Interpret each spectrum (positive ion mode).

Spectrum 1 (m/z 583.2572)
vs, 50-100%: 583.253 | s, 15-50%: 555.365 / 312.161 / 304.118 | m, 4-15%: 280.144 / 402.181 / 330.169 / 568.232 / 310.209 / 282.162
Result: Unknown. RT = 9.2 min

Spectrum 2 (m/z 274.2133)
vs, 50-100%: 157.146 / 244.215 / 86.060 [C4H8NO+] | s, 15-50%: 227.212 / 100.076 [C5H10NO+] / 88.076 [C4H10NO+] / 73.052 / 114.091 [C6H12NO+] | m, 4-15%: 245.218 / 158.150
Result: Fragin, C13H27N3O3, [M+H]+, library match (level 2). SMILES CCCCCCCC(=O)NCC(C(C)C)[N+]([O-])=NO. (Organic nitrogen compounds > Organonitrogen compounds). RT = 9.1 min

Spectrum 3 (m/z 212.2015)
vs, 50-100%: 212.200 [C13H26NO+ precursor] | s, 15-50%: 86.096 [C5H12N+] / 127.111 [C8H15O+ loss of C5H11N] / 144.138 [C8H18NO+ loss of C5H8] | m, 4-15%: 156.138 [C9H18NO+ loss of C4H8] / 84.080 [C5H10N+] / 109.101 [C8H13+] | w, 0-4%: 87.100 / 70.065 [C4H8N+] / 210.185
Result: Likely formula C13H25NO ([M+H]+, ion C13H26NO+). RT = 9.0 min.
Chance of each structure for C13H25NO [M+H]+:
- C=CCCCNC(=O)CCCCCCC (in silico), p=0.12
- 1-(2-methylpyrrolidin-1-yl)octan-1-one, CCCCCCCC(=O)N1CCCC1C, p=0.04
- something else, p=0.84

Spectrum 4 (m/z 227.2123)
vs, 50-100%: 227.212 [C13H27N2O+ precursor] / 84.081 [C5H10N+] | s, 15-50%: 101.107 [C5H13N2+] | m, 4-15%: 209.202 / 210.185 [C13H24NO+ loss of NH3] / 144.139 [C8H18NO+ loss of C5H9N] / 167.155 / 102.092 / 85.084 | w, 0-4%: 102.111
Result: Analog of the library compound (CCCCCCCC(=O)NCCCCCN); mass difference -2.0157, -H2. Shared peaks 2, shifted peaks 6. So [M+H]+ of C13H26N2O. The formula is firmer than the structure. Co-elutes with scan 2, which gives this ion as a fragment: possibly formed in the source. RT = 9.1 min

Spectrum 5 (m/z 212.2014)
vs, 50-100%: 212.201 [C13H26NO+ precursor] | s, 15-50%: 86.096 [C5H12N+] / 127.112 [C8H15O+ loss of C5H11N] / 144.138 [C8H18NO+ loss of C5H8] | m, 4-15%: 156.138 [C9H18NO+ loss of C4H8] / 84.081 [C5H10N+] | w, 0-4%: 88.076 [C4H10NO+] / 109.101 [C8H13+] / 128.115 / 87.100
Result: Likely formula C13H25NO ([M+H]+, ion C13H26NO+). RT = 9.1 min.
Chance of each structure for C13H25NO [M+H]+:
- C=CCCCNC(=O)CCCCCCC (in silico), p=0.12
- 1-(2-methylpyrrolidin-1-yl)octan-1-one, CCCCCCCC(=O)N1CCCC1C, p=0.04
- something else, p=0.84

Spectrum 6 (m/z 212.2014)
vs, 50-100%: 212.201 [C13H26NO+ precursor] / 86.096 [C5H12N+] | s, 15-50%: 127.112 [C8H15O+ loss of C5H11N] / 144.138 [C8H18NO+ loss of C5H8] | m, 4-15%: 156.138 [C9H18NO+ loss of C4H8] / 70.065 [C4H8N+] / 98.061 [C5H8NO+] / 154.073 / 84.081 [C5H10N+] | w, 0-4%: 88.075 [C4H10NO+]
Result: Likely formula C13H25NO ([M+H]+, ion C13H26NO+). RT = 9.3 min.
Chance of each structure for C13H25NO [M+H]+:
- C=CCCCNC(=O)CCCCCCC (in silico), p=0.12
- 1-(2-methylpyrrolidin-1-yl)octan-1-one, CCCCCCCC(=O)N1CCCC1C, p=0.04
- something else, p=0.84

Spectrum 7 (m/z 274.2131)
vs, 50-100%: 157.146 / 244.214 / 86.060 [C4H8NO+] | s, 15-50%: 227.212 / 88.075 [C4H10NO+] / 100.076 [C5H10NO+] / 73.052 / 114.091 [C6H12NO+] | m, 4-15%: 84.081 [C5H10N+] / 158.149
Result: Level 2: Fragin | C13H27N3O3 | [M+H]+ | CCCCCCCC(=O)NCC(C(C)C)[N+]([O-])=NO. Compound class: Organic nitrogen compounds / Organonitrogen compounds. RT = 9.3 min

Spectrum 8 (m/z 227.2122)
vs, 50-100%: 227.211 [C13H27N2O+ precursor] / 84.081 [C5H10N+] | s, 15-50%: 101.107 [C5H13N2+] | m, 4-15%: 209.201 / 210.186 [C13H24NO+ loss of NH3] / 144.138 [C8H18NO+ loss of C5H9N] / 167.154 / 85.084 | w, 0-4%: 102.111 / 211.188
Result: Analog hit: a known compound | CCCCCCCC(=O)NCCCCCN | [M+H]+ | delta -2.0157 | -H2. 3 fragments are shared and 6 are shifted. Likely C13H26N2O, observed as [M+H]+. Probably two fewer hydrogens (one more ring or double bond); the site is not known. The link is tentative. Co-elutes with scan 7, which gives this ion as a fragment: possibly formed in the source. RT = 9.3 min

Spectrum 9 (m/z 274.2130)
vs, 50-100%: 157.146 / 244.214 / 86.060 [C4H8NO+] | s, 15-50%: 227.212 / 88.076 [C4H10NO+] / 100.076 [C5H10NO+] / 73.052 | m, 4-15%: 114.091 [C6H12NO+] / 189.136 / 84.081 [C5H10N+]
Result: Fragin, C13H27N3O3, [M+H]+, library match (level 2). SMILES CCCCCCCC(=O)NCC(C(C)C)[N+]([O-])=NO Regioisomers cannot be ruled out by MS2. (Organic nitrogen compounds / Organonitrogen compounds). RT = 9.3 min

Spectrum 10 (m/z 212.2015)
vs, 50-100%: 212.200 [C13H26NO+ precursor] | s, 15-50%: 86.096 [C5H12N+] / 127.111 [C8H15O+ loss of C5H11N] / 144.138 [C8H18NO+ loss of C5H8] | m, 4-15%: 156.138 [C9H18NO+ loss of C4H8] / 84.080 [C5H10N+] / 88.076 [C4H10NO+] / 109.101 [C8H13+] / 128.115 | w, 0-4%: 210.185
Result: Likely formula C13H25NO ([M+H]+, ion C13H26NO+). RT = 9.1 min.
Chance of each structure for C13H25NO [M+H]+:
- C=CCCCNC(=O)CCCCCCC (in silico), p=0.12
- 1-(2-methylpyrrolidin-1-yl)octan-1-one, CCCCCCCC(=O)N1CCCC1C, p=0.04
- something else, p=0.84

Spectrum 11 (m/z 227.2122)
vs, 50-100%: 227.211 [C13H27N2O+ precursor] / 84.081 [C5H10N+] | s, 15-50%: 101.107 [C5H13N2+] | m, 4-15%: 210.185 [C13H24NO+ loss of NH3] / 209.201 / 144.138 [C8H18NO+ loss of C5H9N] / 167.154 / 85.083 | w, 0-4%: 102.110 / 211.188
Result: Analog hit: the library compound | CCCCCCCC(=O)NCCCCCN | [M+H]+ | delta -2.0157 | -H2. (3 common, 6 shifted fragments) So [M+H]+ of C13H26N2O. Most simply two fewer hydrogens (one more ring or double bond), position undetermined. The scaffold is a hypothesis. Possibly an in-source product of scan 7. RT = 9.3 min

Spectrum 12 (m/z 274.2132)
vs, 50-100%: 157.146 / 244.214 / 86.060 [C4H8NO+] | s, 15-50%: 227.211 / 88.075 [C4H10NO+] / 100.075 [C5H10NO+] / 73.052 / 114.091 [C6H12NO+] | m, 4-15%: 84.081 [C5H10N+] / 158.149
Result: Neutral formula C13H27N3O3 ([M+H]+); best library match Fragin, SMILES CCCCCCCC(=O)NCC(C(C)C)[N+]([O-])=NO. Compound class: Organic nitrogen compounds > Organonitrogen compounds. RT = 9.3 min

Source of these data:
Source: Burkholderia
Acquired on: impact
Preparation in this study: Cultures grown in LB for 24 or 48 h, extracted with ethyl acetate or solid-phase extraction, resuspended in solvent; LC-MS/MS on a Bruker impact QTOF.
Medium: LB
Strain: Burkholderia cenocepacia K56-2
Genotype: wild type
Extract: solid-phase extraction
Title: Burkholderia trimethoprim LB
Tags: Burkholderia, Trimethoprim
MassIVE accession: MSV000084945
